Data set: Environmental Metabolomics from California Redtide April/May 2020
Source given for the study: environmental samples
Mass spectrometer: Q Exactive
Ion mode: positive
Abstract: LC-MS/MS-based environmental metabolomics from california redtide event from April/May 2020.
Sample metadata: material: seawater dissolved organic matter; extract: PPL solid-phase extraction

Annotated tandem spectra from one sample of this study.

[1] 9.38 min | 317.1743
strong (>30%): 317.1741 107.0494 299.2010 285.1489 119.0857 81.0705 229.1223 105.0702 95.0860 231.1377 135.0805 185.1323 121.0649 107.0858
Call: Main product ions: 285.1489 C18H21O3+, 119.0857 C9H11+, 107.0494 C7H7O+. Composition C19H25O4+; not identified further.

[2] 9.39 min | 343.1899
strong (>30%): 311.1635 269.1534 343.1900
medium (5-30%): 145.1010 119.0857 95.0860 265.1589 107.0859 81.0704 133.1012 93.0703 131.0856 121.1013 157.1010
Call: Assigned ions: 311.1635 C20H23O3+, 269.1534 C18H21O2+, 119.0857 C9H11+, 95.0860 C7H11+. Composition C21H27O4+; not identified further.

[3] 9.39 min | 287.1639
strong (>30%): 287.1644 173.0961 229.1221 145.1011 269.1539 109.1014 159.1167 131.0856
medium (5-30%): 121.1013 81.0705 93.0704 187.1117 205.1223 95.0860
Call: Composition C18H23O3+; not identified further.

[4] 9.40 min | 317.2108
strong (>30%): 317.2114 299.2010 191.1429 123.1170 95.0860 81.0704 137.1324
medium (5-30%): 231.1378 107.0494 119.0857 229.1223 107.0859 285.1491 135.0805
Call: Main product ions: 299.2010 C20H27O2+, 191.1429 C13H19O+, 123.1170 C9H15+. Composition C20H29O3+; not identified further.

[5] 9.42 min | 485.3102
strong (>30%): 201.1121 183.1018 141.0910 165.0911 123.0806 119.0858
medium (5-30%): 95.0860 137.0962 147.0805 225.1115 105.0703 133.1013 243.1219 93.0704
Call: Assigned ions: 201.1121 C10H17O4+, 183.1018 C10H15O3+, 165.0911 C10H13O2+, 141.0910 C8H13O2+, 119.0858 C9H11+, 95.0860 C7H11+. Likely formula C26H44O8 ([M+H]+, ion C26H45O8+).

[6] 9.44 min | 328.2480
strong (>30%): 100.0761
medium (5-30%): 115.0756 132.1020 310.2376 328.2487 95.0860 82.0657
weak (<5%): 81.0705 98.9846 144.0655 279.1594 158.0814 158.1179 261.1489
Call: Composition C18H34NO4+; not identified further.

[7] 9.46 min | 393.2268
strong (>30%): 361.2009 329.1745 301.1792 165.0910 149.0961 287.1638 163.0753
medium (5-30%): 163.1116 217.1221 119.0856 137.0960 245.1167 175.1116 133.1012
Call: Composition C22H33O6+; not identified further.

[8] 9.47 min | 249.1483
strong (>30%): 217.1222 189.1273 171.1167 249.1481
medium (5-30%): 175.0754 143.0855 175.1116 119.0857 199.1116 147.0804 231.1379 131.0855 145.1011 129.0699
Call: Fragment formulas: 217.1222 C14H17O2+, 189.1273 C13H17O+, 175.0754 C11H11O2+, 171.1167 C13H15+. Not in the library, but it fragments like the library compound (CC1C(=O)OC2C1CCC1(C)C(=O)C(=O)C(O)C(C)C21) offset by -31.9898 = -O2. (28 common, 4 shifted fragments) That gives C15H20O3 ([M+H]+). The scaffold is a hypothesis.
